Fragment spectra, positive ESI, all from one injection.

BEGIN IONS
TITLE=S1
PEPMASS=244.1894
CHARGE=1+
69.0695 125 C5H9+ loss of C8H17NO3
81.0694 253 C6H9+ loss of C7H17NO3
83.0850 321 C6H11+ loss of C7H15NO3
90.9761 254
95.0849 176 C7H11+ loss of C6H15NO3
97.1006 289 C7H13+ loss of C6H13NO3
107.0849 140 C8H11+ loss of C5H15NO3
107.9662 782
121.1005 164 C9H13+ loss of C4H13NO3
163.1471 505 C12H19+ loss of CH7NO3
180.1737 209 C12H22N+ loss of CH2O2 + H2O
181.1576 338 C12H21O+ loss of CH5NO2
209.1523 101 C13H21O2+ loss of H2O + NH3
226.1787 999 C13H24NO2+ loss of H2O
END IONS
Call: Likely formula C13H25NO3 ([M+H]+, ion C13H26NO3+). Estimated probability 0.96. It comes off at 702 s.
Ranked candidates for C13H25NO3 [M+H]+: 12% 13-amino-13-oxotridecanoic acid, NC(=O)CCCCCCCCCCCC(=O)O (in silico); 88% not listed

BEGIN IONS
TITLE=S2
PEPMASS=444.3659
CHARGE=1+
81.0694 180 C6H9+
95.0850 256 C7H11+
97.1006 93 C7H13+
109.1006 172 C8H13+
111.0434 283 C6H7O2+
121.1005 116 C9H13+
135.1161 100 C10H15+
307.2977 160 C21H39O+ loss of C4H11NO4
317.2827 99 C22H37O+ loss of C3H13NO4
335.2924 291 C22H39O2+ loss of C3H11NO3
345.2768 389 C23H37O2+ loss of C2H13NO3
363.2872 927 C23H39O3+ loss of C2H11NO2
381.2977 999 C23H41O4+ loss of C2H9NO
395.3133 130 C24H43O4+ loss of CH7NO
END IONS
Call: Likely formula C25H46O5 ([M+NH4]+, ion C25H50NO5+). Estimated probability 0.98. It comes off at 703 s.

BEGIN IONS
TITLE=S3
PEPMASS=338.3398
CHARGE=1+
57.0699 279 C4H9+
69.0695 436 C5H9+
71.0851 265 C5H11+
81.0694 241 C6H9+
83.0850 490 C6H11+
95.0849 309 C7H11+
97.1006 502 C7H13+
109.1006 210 C8H13+
111.1162 194 C8H15+
121.1005 183 C9H13+
135.1160 188 C10H15+
303.3029 283 C22H39+ loss of H2O + NH3
321.3133 353 C22H41O+ loss of NH3
338.3396 999 C22H44NO+ precursor
END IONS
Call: [M+H]+ of FA 22:1 amide, C22H43NO; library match, given at the level the spectrum supports. The chain is known only by its carbons and double bonds. (fatty acid amide). It comes off at 703 s.

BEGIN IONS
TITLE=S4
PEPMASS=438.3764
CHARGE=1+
57.0698 77 C4H9+
71.0852 78 C5H11+
85.1007 60 C6H13+
89.0592 999
95.0851 52 C7H11+
133.0852 703
151.0956 58 C6H15O4+
163.0742 81
177.1114 131
195.1215 46 C8H19O5+
239.1475 837 C10H23O6+ loss of C13H29N
241.2148 96
371.1604 58
421.3509 70 C23H49O6+ loss of NH3
END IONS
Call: Likely formula C23H48O6 ([M+NH4]+, ion C23H52NO6+). Likely class: Organooxygen compounds. Estimated probability 0.95. It comes off at 704 s.
Ranked candidates for C23H48O6 [M+NH4]+: 22% 2-[2-[2-[2-(2-tridecoxyethoxy)ethoxy]ethoxy]ethoxy]ethanol, CCCCCCCCCCCCCOCCOCCOCCOCCOCCO; 5% CCCCCCCCCCCC(C)OCCOCCOCCOCCOCCO (in silico); 73% not listed

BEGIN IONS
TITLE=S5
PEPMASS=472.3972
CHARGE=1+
69.0695 252 C5H9+
81.0694 584 C6H9+
83.0850 320 C6H11+
95.0850 727 C7H11+
97.1006 293 C7H13+
109.1006 526 C8H13+
121.1004 257 C9H13+
123.1161 543 C9H15+
135.1160 239 C10H15+
373.3080 845 C25H41O2+ loss of C2H13NO3
377.3393 284 C25H45O2+ loss of C2H9NO3
391.3183 999 C25H43O3+ loss of C2H11NO2
405.3343 234 C26H45O3+ loss of CH9NO2
423.3442 356 C26H47O4+ loss of CH7NO
END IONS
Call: Composition C27H54NO5+; not identified further. Estimated probability 1.00. It comes off at 706 s.

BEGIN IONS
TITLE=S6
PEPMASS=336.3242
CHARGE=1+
57.0699 282 C4H9+
67.0540 416 C5H7+
69.0695 599 C5H9+
81.0694 859 C6H9+
83.0850 680 C6H11+
95.0850 901 C7H11+
97.1007 533 C7H13+
109.1006 602 C8H13+
121.1004 305 C9H13+
123.1161 379 C9H15+
151.0956 288
301.2871 426 C22H37+ loss of H2O + NH3
319.2979 999 C22H39O+ loss of NH3
336.3249 645 C22H42NO+ precursor
END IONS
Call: Likely formula C22H41NO ([M+H]+, ion C22H42NO+). Estimated probability 0.93. It comes off at 706 s.

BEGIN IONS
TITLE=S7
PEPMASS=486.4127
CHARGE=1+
69.0696 453 C5H9+
81.0694 660 C6H9+
83.0850 572 C6H11+
95.0849 999 C7H11+
97.1006 471 C7H13+
109.1005 951 C8H13+
121.1006 339 C9H13+
123.1160 566 C9H15+
135.1161 391 C10H15+
313.2725 343 C19H37O3+ loss of C9H19NO2
387.3239 671 C26H43O2+ loss of C2H13NO3
391.3550 385 C26H47O2+ loss of C2H9NO3
405.3343 481 C26H45O3+ loss of C2H11NO2
419.3497 544 C27H47O3+ loss of CH9NO2
END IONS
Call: Composition C28H56NO5+; not identified further. Estimated probability 1.00. It comes off at 706 s.

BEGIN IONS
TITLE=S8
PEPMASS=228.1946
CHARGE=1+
55.0543 158 C4H7+ loss of C9H19NO2
67.0540 261 C5H7+ loss of C8H19NO2
69.0696 192 C5H9+ loss of C8H17NO2
81.0694 423 C6H9+ loss of C7H17NO2
83.0850 458 C6H11+ loss of C7H15NO2
93.0693 127 C7H9+ loss of C6H17NO2
95.0850 999 C7H11+ loss of C6H15NO2
97.1006 320 C7H13+ loss of C6H13NO2
109.1006 621 C8H13+ loss of C5H13NO2
119.0848 150 C9H11+ loss of C4H15NO2
133.1005 197 C10H13+ loss of C3H13NO2
175.1471 621 C13H19+ loss of 2 H2O + NH3
193.1577 294 C13H21O+ loss of H2O + NH3
228.1946 123 C13H26NO2+ precursor
END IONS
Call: Composition C13H26NO2+; not identified further. Likely class: Fatty Acyls. Estimated probability 1.00. It comes off at 707 s.

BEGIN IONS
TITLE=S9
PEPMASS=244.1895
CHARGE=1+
67.0540 82 C5H7+ loss of C8H19NO3
69.0696 112 C5H9+ loss of C8H17NO3
81.0694 232 C6H9+ loss of C7H17NO3
83.0850 261 C6H11+ loss of C7H15NO3
90.9761 254
95.0849 180 C7H11+ loss of C6H15NO3
97.1007 238 C7H13+ loss of C6H13NO3
107.0849 124 C8H11+ loss of C5H15NO3
107.9662 710
121.1005 135 C9H13+ loss of C4H13NO3
163.1472 381 C12H19+ loss of CH7NO3
180.1736 222 C12H22N+ loss of CH2O2 + H2O
181.1576 264 C12H21O+ loss of CH5NO2
226.1788 999 C13H24NO2+ loss of H2O
END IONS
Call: Likely formula C13H25NO3 ([M+H]+, ion C13H26NO3+). Estimated probability 0.96. It comes off at 708 s.
Ranked candidates for C13H25NO3 [M+H]+: 12% 13-amino-13-oxotridecanoic acid, NC(=O)CCCCCCCCCCCC(=O)O (in silico); 88% not listed

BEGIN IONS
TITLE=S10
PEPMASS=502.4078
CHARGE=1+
57.0698 403 C4H9+
69.0695 399 C5H9+
81.0695 618 C6H9+
83.0850 593 C6H11+
95.0849 899 C7H11+
97.1006 472 C7H13+
109.1007 999 C8H13+
121.1003 439 C9H13+
123.1161 584 C9H15+
135.1159 411 C10H15+
313.2715 564 C19H37O3+ loss of C9H19NO3
371.2921 547 C25H39O2+ loss of C3H17NO4
403.3178 907 C26H43O3+ loss of C2H13NO3
435.3410 633
END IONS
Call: Likely formula C28H52O6 ([M+NH4]+, ion C28H56NO6+). Likely class: Fatty Acyls. Estimated probability 0.96. It comes off at 709 s.

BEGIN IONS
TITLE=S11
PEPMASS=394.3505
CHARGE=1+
57.0698 91 C4H9+
69.0695 50 C5H9+
71.0851 93 C5H11+
81.0695 46 C6H9+
85.0643 68 C5H9O+
85.1005 55 C6H13+
89.0591 919
95.0849 48 C7H11+
107.0695 82 C4H11O3+
133.0852 442
151.0958 87 C6H15O4+
177.1111 77
195.1217 999 C8H19O5+ loss of C13H29N
334.3100 72
END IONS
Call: Likely formula C21H44O5 ([M+NH4]+, ion C21H48NO5+). Likely class: Organooxygen compounds. Estimated probability 0.96. It comes off at 710 s.
Ranked candidates for C21H44O5 [M+NH4]+: 30% 2-[2-[2-(2-tridecoxyethoxy)ethoxy]ethoxy]ethanol, CCCCCCCCCCCCCOCCOCCOCCOCCO; 5% 2-[2-[2-[2-(11-methyldodecoxy)ethoxy]ethoxy]ethoxy]ethanol, CC(C)CCCCCCCCCCOCCOCCOCCOCCO; 65% not listed

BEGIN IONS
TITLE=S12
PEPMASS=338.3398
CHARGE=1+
57.0699 334 C4H9+
69.0696 404 C5H9+
71.0852 260 C5H11+
81.0694 264 C6H9+
83.0850 482 C6H11+
95.0849 285 C7H11+
97.1007 464 C7H13+
109.1006 189 C8H13+
111.1162 240 C8H15+
121.1005 192 C9H13+
135.1160 215 C10H15+
303.3029 244 C22H39+ loss of H2O + NH3
321.3133 368 C22H41O+ loss of NH3
338.3397 999 C22H44NO+ precursor
END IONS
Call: Composition C22H44NO+; not identified further. Likely class: Fatty Acyls. Estimated probability 1.00. It comes off at 710 s.

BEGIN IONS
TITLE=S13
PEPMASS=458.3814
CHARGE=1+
69.0696 367 C5H9+
81.0694 551 C6H9+
83.0852 383 C6H11+
95.0849 576 C7H11+
97.1005 342 C7H13+
109.1005 610 C8H13+
121.1005 354 C9H13+
241.1420 823 C13H21O4+
349.3084 372 C23H41O2+ loss of C3H11NO3
359.2923 999 C24H39O2+ loss of C2H13NO3
373.3086 379 C25H41O2+ loss of CH11NO3
377.3034 970 C24H41O3+ loss of C2H11NO2
391.3183 897 C25H43O3+ loss of CH9NO2
395.3126 603 C24H43O4+ loss of C2H9NO
END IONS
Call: Likely formula C26H48O5 ([M+NH4]+, ion C26H52NO5+). Estimated probability 0.99. It comes off at 711 s.

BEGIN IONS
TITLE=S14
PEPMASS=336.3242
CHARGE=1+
57.0699 230 C4H9+
67.0540 312 C5H7+
69.0696 504 C5H9+
81.0694 706 C6H9+
83.0850 549 C6H11+
95.0850 756 C7H11+
97.1006 486 C7H13+
109.1006 583 C8H13+
121.1005 245 C9H13+
123.1161 327 C9H15+
135.1162 226 C10H15+
301.2874 429 C22H37+ loss of H2O + NH3
319.2979 999 C22H39O+ loss of NH3
336.3244 581 C22H42NO+ precursor
END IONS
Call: Composition C22H42NO+; not identified further. Estimated probability 0.99. It comes off at 711 s.

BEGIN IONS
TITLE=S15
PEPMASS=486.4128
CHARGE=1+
69.0695 412 C5H9+
81.0695 659 C6H9+
83.0851 508 C6H11+
95.0850 999 C7H11+
97.1006 430 C7H13+
109.1006 801 C8H13+
121.1005 380 C9H13+
123.1161 623 C9H15+
137.1320 315 C10H17+
387.3235 818 C26H43O2+ loss of C2H13NO3
391.3549 307 C26H47O2+ loss of C2H9NO3
405.3341 930 C26H45O3+ loss of C2H11NO2
419.3500 566 C27H47O3+ loss of CH9NO2
437.3619 486
END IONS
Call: Likely formula C28H52O5 ([M+NH4]+, ion C28H56NO5+). Estimated probability 0.97. It comes off at 712 s.

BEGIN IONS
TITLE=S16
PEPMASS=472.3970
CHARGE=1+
69.0695 422 C5H9+
81.0694 829 C6H9+
83.0850 513 C6H11+
95.0850 999 C7H11+
97.1006 482 C7H13+
109.1006 788 C8H13+
121.1004 420 C9H13+
123.1161 532 C9H15+
135.1160 365 C10H15+
345.3136 356 C24H41O+ loss of C3H13NO4
373.3078 835 C25H41O2+ loss of C2H13NO3
377.3387 369 C25H45O2+ loss of C2H9NO3
391.3182 769 C25H43O3+ loss of C2H11NO2
405.3344 350 C26H45O3+ loss of CH9NO2
END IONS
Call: Composition C27H54NO5+; not identified further. Estimated probability 1.00. It comes off at 712 s.

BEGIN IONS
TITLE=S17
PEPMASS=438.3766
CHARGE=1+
57.0699 65 C4H9+
71.0851 83 C5H11+
80.9474 33
85.1006 47 C6H13+
89.0591 999
90.9759 34
107.0696 27
133.0852 682
151.0954 60 C6H15O4+
177.1110 123
195.1220 47 C8H19O5+
239.1474 829 C10H23O6+ loss of C13H29N
371.1602 70
421.3502 62 C23H49O6+ loss of NH3
END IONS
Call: Likely formula C23H48O6 ([M+NH4]+, ion C23H52NO6+). Likely class: Organooxygen compounds. Estimated probability 0.95. It comes off at 712 s.
Ranked candidates for C23H48O6 [M+NH4]+: 22% 2-[2-[2-[2-(2-tridecoxyethoxy)ethoxy]ethoxy]ethoxy]ethanol, CCCCCCCCCCCCCOCCOCCOCCOCCOCCO; 5% CCCCCCCCCCCC(C)OCCOCCOCCOCCOCCO (in silico); 73% not listed

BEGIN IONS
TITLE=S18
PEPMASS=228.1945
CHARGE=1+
55.0542 173 C4H7+ loss of C9H19NO2
67.0540 283 C5H7+ loss of C8H19NO2
69.0696 200 C5H9+ loss of C8H17NO2
81.0694 422 C6H9+ loss of C7H17NO2
83.0850 416 C6H11+ loss of C7H15NO2
90.9761 113
95.0850 999 C7H11+ loss of C6H15NO2
97.1006 308 C7H13+ loss of C6H13NO2
109.1006 746 C8H13+ loss of C5H13NO2
119.0847 154 C9H11+ loss of C4H15NO2
133.1005 188 C10H13+ loss of C3H13NO2
175.1471 697 C13H19+ loss of 2 H2O + NH3
193.1579 309 C13H21O+ loss of H2O + NH3
228.1948 137 C13H26NO2+ precursor
END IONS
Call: Composition C13H26NO2+; not identified further. Estimated probability 1.00. It comes off at 713 s.

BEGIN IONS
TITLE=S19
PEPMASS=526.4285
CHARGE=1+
57.0699 97 C4H9+
71.0851 98 C5H11+
85.1007 72 C6H13+
87.0435 36
89.0591 999
95.0849 35
97.1008 28
109.1007 30
133.0852 646
177.1112 223
221.1370 34
283.1735 27
327.1994 377 C14H31O8+ loss of C13H29N
509.4031 51 C27H57O8+ loss of NH3
END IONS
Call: Likely formula C27H56O8 ([M+NH4]+, ion C27H60NO8+). Likely class: Organooxygen compounds. Estimated probability 0.97. It comes off at 714 s.
Ranked candidates for C27H56O8 [M+NH4]+: 19% CCCCCCCCCCCCCOCCOCCOCCOCCOCCOCCOCCO; 10% CCCCCCCCCCCC(C)OCCOCCOCCOCCOCCOCCOCCO (in silico); 71% not listed

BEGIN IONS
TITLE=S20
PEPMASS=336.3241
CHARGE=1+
57.0698 296 C4H9+
67.0540 407 C5H7+
69.0695 686 C5H9+
81.0694 854 C6H9+
83.0850 700 C6H11+
95.0849 963 C7H11+
97.1006 572 C7H13+
109.1006 668 C8H13+
121.1004 281 C9H13+
123.1161 420 C9H15+
151.0957 251
301.2872 494 C22H37+ loss of H2O + NH3
319.2979 999 C22H39O+ loss of NH3
336.3245 593 C22H42NO+ precursor
END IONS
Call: Likely formula C22H41NO ([M+H]+, ion C22H42NO+). Estimated probability 0.93. It comes off at 717 s.

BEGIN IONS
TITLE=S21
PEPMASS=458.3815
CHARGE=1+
69.0696 170 C5H9+
81.0694 391 C6H9+
83.0851 267 C6H11+
95.0851 361 C7H11+
97.1007 174 C7H13+
109.1006 295 C8H13+
111.0434 292 C6H7O2+
123.1162 192 C9H15+
241.1420 403 C13H21O4+
349.3083 318 C23H41O2+ loss of C3H11NO3
359.2924 477 C24H39O2+ loss of C2H13NO3
377.3029 999 C24H41O3+ loss of C2H11NO2
395.3135 891 C24H43O4+ loss of C2H9NO
409.3284 216 C25H45O4+ loss of CH7NO
END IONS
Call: Likely formula C26H48O5 ([M+NH4]+, ion C26H52NO5+). Estimated probability 0.94. It comes off at 717 s.

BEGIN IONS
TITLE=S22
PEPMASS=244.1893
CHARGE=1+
69.0695 95 C5H9+ loss of C8H17NO3
81.0694 191 C6H9+ loss of C7H17NO3
83.0850 240 C6H11+ loss of C7H15NO3
90.9761 250
95.0849 137 C7H11+ loss of C6H15NO3
97.1006 169 C7H13+ loss of C6H13NO3
107.0849 112 C8H11+ loss of C5H15NO3
107.9662 736
121.1004 125 C9H13+ loss of C4H13NO3
163.1471 336 C12H19+ loss of CH7NO3
180.1736 246 C12H22N+ loss of CH2O2 + H2O
181.1576 222 C12H21O+ loss of CH5NO2
198.1842 85 C12H24NO+ loss of CH2O2
226.1788 999 C13H24NO2+ loss of H2O
END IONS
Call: Likely formula C13H25NO3 ([M+H]+, ion C13H26NO3+). Estimated probability 0.96. It comes off at 717 s.
Ranked candidates for C13H25NO3 [M+H]+: 12% 13-amino-13-oxotridecanoic acid, NC(=O)CCCCCCCCCCCC(=O)O (in silico); 88% not listed

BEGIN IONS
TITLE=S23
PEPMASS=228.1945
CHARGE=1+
55.0542 151 C4H7+ loss of C9H19NO2
67.0540 247 C5H7+ loss of C8H19NO2
69.0695 200 C5H9+ loss of C8H17NO2
81.0694 396 C6H9+ loss of C7H17NO2
83.0850 468 C6H11+ loss of C7H15NO2
95.0849 999 C7H11+ loss of C6H15NO2
97.1006 319 C7H13+ loss of C6H13NO2
109.1006 696 C8H13+ loss of C5H13NO2
119.0849 148 C9H11+ loss of C4H15NO2
133.1004 217 C10H13+ loss of C3H13NO2
151.1474 127 C11H19+ loss of C2H7NO2
175.1471 690 C13H19+ loss of 2 H2O + NH3
193.1577 326 C13H21O+ loss of H2O + NH3
228.1948 145 C13H26NO2+ precursor
END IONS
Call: Composition C13H26NO2+; not identified further. Likely class: Fatty Acyls. Estimated probability 1.00. It comes off at 718 s.

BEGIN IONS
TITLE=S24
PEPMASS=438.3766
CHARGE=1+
57.0699 67 C4H9+
71.0852 75 C5H11+
81.0695 33
85.1008 50 C6H13+
89.0592 999
90.9760 30
95.0847 39
133.0852 688
151.0958 64 C6H15O4+
177.1110 120
195.1220 56 C8H19O5+
239.1475 881 C10H23O6+ loss of C13H29N
371.1615 52
421.3507 84 C23H49O6+ loss of NH3
END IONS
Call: Likely formula C23H48O6 ([M+NH4]+, ion C23H52NO6+). Likely class: Organooxygen compounds. Estimated probability 0.95. It comes off at 718 s.
Ranked candidates for C23H48O6 [M+NH4]+: 22% 2-[2-[2-[2-(2-tridecoxyethoxy)ethoxy]ethoxy]ethoxy]ethanol, CCCCCCCCCCCCCOCCOCCOCCOCCOCCO; 5% CCCCCCCCCCCC(C)OCCOCCOCCOCCOCCO (in silico); 73% not listed

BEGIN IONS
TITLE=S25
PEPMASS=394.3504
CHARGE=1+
57.0698 74 C4H9+
69.0696 42 C5H9+
71.0852 78 C5H11+
85.0643 61 C5H9O+
85.1006 40 C6H13+
89.0591 866
95.0850 39
97.1007 39
107.0697 86 C4H11O3+
133.0852 463
151.0956 68 C6H15O4+
177.1109 97
195.1217 999 C8H19O5+ loss of C13H29N
377.3272 42
END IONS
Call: Likely formula C21H44O5 ([M+NH4]+, ion C21H48NO5+). Likely class: Organooxygen compounds. Estimated probability 0.97. It comes off at 719 s.
Ranked candidates for C21H44O5 [M+NH4]+: 13% 2-[2-[2-(2-tridecoxyethoxy)ethoxy]ethoxy]ethanol, CCCCCCCCCCCCCOCCOCCOCCOCCO; 6% 2-[2-[2-(2-tridecan-7-yloxyethoxy)ethoxy]ethoxy]ethanol, CCCCCCC(CCCCCC)OCCOCCOCCOCCO; 4% CCCCCCCCCCCC(C)OCCOCCOCCOCCO (in silico); 77% not listed

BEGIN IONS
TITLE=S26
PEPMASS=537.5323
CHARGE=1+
57.0698 78 C4H9+
71.0851 91 C5H11+
83.0850 40
85.1007 40 C6H13+
95.0848 61 C7H11+
109.1003 44 C8H13+
225.1083 965
281.1344 313
281.2934 323 C18H37N2+
282.2775 999 C18H36NO+
299.0594 43
299.3040 316 C18H39N2O+
313.2715 209
537.5365 124 C34H69N2O2+ precursor
END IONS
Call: Likely formula C34H68N2O2 ([M+H]+, ion C34H69N2O2+). Estimated probability 0.99. It comes off at 719 s.
Ranked candidates for C34H68N2O2 [M+H]+: 39% N-[2-(hexadecanoylamino)ethyl]hexadecanamide, CCCCCCCCCCCCCCCC(=O)NCCNC(=O)CCCCCCCCCCCCCCC; 61% not listed

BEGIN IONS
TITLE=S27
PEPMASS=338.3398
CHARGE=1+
57.0699 305 C4H9+
69.0696 379 C5H9+
71.0851 219 C5H11+
81.0695 234 C6H9+
83.0850 448 C6H11+
95.0850 277 C7H11+
97.1006 424 C7H13+
100.0751 167 C5H10NO+
111.1162 229 C8H15+
121.1005 174 C9H13+
135.1161 224 C10H15+
303.3031 259 C22H39+ loss of H2O + NH3
321.3137 335 C22H41O+ loss of NH3
338.3396 999 C22H44NO+ precursor
END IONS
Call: [M+H]+ of FA 22:1 amide, C22H43NO; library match, given at the level the spectrum supports. It comes off at 722 s.

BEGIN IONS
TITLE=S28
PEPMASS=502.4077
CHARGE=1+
69.0696 448 C5H9+
81.0695 586 C6H9+
83.0851 463 C6H11+
95.0850 952 C7H11+
97.1006 442 C7H13+
109.1005 397 C8H13+
111.1162 390 C8H15+
121.1005 597 C9H13+
123.1160 383 C9H15+
139.1111 615 C9H15O+
217.1422 999 C11H21O4+
263.2355 357 C18H31O+
299.2567 739 C18H35O3+
315.2514 360 C18H35O4+ loss of C10H21NO2
END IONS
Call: Composition C28H56NO6+; not identified further. Estimated probability 0.99. It comes off at 722 s.

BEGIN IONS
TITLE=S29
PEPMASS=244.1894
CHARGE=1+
69.0696 85 C5H9+ loss of C8H17NO3
81.0695 185 C6H9+ loss of C7H17NO3
83.0850 215 C6H11+ loss of C7H15NO3
90.9761 211
95.0850 116 C7H11+ loss of C6H15NO3
97.1007 159 C7H13+ loss of C6H13NO3
107.0849 123 C8H11+ loss of C5H15NO3
107.9662 565
121.1005 104 C9H13+ loss of C4H13NO3
163.1473 314 C12H19+ loss of CH7NO3
180.1737 233 C12H22N+ loss of CH2O2 + H2O
181.1577 210 C12H21O+ loss of CH5NO2
198.1841 86 C12H24NO+ loss of CH2O2
226.1788 999 C13H24NO2+ loss of H2O
END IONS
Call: Likely formula C13H25NO3 ([M+H]+, ion C13H26NO3+). Likely class: Fatty Acyls. Estimated probability 0.95. It comes off at 724 s.
Ranked candidates for C13H25NO3 [M+H]+: 21% 13-amino-13-oxotridecanoic acid, NC(=O)CCCCCCCCCCCC(=O)O (in silico); 79% not listed

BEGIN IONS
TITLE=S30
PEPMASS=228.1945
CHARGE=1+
55.0543 145 C4H7+ loss of C9H19NO2
67.0540 250 C5H7+ loss of C8H19NO2
69.0696 221 C5H9+ loss of C8H17NO2
81.0695 407 C6H9+ loss of C7H17NO2
83.0851 437 C6H11+ loss of C7H15NO2
95.0850 999 C7H11+ loss of C6H15NO2
97.1007 290 C7H13+ loss of C6H13NO2
109.1007 692 C8H13+ loss of C5H13NO2
119.0849 126 C9H11+ loss of C4H15NO2
133.1005 178 C10H13+ loss of C3H13NO2
151.1474 123 C11H19+ loss of C2H7NO2
175.1473 670 C13H19+ loss of 2 H2O + NH3
193.1578 305 C13H21O+ loss of H2O + NH3
228.1949 132 C13H26NO2+ precursor
END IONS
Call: Composition C13H26NO2+; not identified further. Likely class: Fatty Acyls. Estimated probability 1.00. It comes off at 724 s.

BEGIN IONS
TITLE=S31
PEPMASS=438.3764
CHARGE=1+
57.0699 78 C4H9+
71.0852 85 C5H11+
85.1008 53 C6H13+
89.0592 999
90.9761 23
107.0697 23
130.0856 28
133.0852 679
151.0956 56 C6H15O4+
177.1112 113
195.1219 50 C8H19O5+
239.1475 792 C10H23O6+ loss of C13H29N
371.1600 39
421.3502 63 C23H49O6+ loss of NH3
END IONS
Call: Likely formula C23H48O6 ([M+NH4]+, ion C23H52NO6+). Likely class: Organooxygen compounds. Estimated probability 0.95. It comes off at 726 s.
Ranked candidates for C23H48O6 [M+NH4]+: 22% 2-[2-[2-[2-(2-tridecoxyethoxy)ethoxy]ethoxy]ethoxy]ethanol, CCCCCCCCCCCCCOCCOCCOCCOCCOCCO; 5% CCCCCCCCCCCC(C)OCCOCCOCCOCCOCCO (in silico); 73% not listed

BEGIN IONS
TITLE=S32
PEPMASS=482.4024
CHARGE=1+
57.0699 74 C4H9+
71.0852 77 C5H11+
85.1007 53 C6H13+
87.0435 24
89.0592 999
107.0699 20
130.0857 22
133.0852 598
177.1112 210
195.1215 40 C8H19O5+
239.1475 38
283.1736 591 C12H27O7+ loss of C13H29N
441.2956 37
465.3751 43 C25H53O7+ loss of NH3
END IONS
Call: Likely formula C25H52O7 ([M+NH4]+, ion C25H56NO7+). Likely class: Organooxygen compounds. Estimated probability 0.91. It comes off at 727 s.
Ranked candidates for C25H52O7 [M+NH4]+: 28% CCCCCCCCCCCCCOCCOCCOCCOCCOCCOCCO; 6% CCCCCCCCCCCC(C)OCCOCCOCCOCCOCCOCCO (in silico); 66% not listed

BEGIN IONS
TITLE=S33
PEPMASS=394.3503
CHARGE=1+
57.0698 72 C4H9+
71.0853 74 C5H11+
85.0643 38
85.1007 37
89.0591 906
107.0696 81 C4H11O3+
133.0852 465
151.0956 66 C6H15O4+
177.1111 99
195.1217 999 C8H19O5+ loss of C13H29N
377.3257 53
END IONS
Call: Likely formula C21H44O5 ([M+NH4]+, ion C21H48NO5+). Likely class: Organooxygen compounds. Estimated probability 0.98. It comes off at 727 s.
Ranked candidates for C21H44O5 [M+NH4]+: 13% 2-[2-[2-(2-tridecoxyethoxy)ethoxy]ethoxy]ethanol, CCCCCCCCCCCCCOCCOCCOCCOCCO; 6% 2-[2-[2-(2-tridecan-7-yloxyethoxy)ethoxy]ethoxy]ethanol, CCCCCCC(CCCCCC)OCCOCCOCCOCCO; 4% CCCCCCCCCCCC(C)OCCOCCOCCOCCO (in silico); 77% not listed

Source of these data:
Source given for the study: environmental samples
Extract: PPL solid-phase extraction
Method: laboratory 30
Material: algae extract 5% in marine DOM
Title: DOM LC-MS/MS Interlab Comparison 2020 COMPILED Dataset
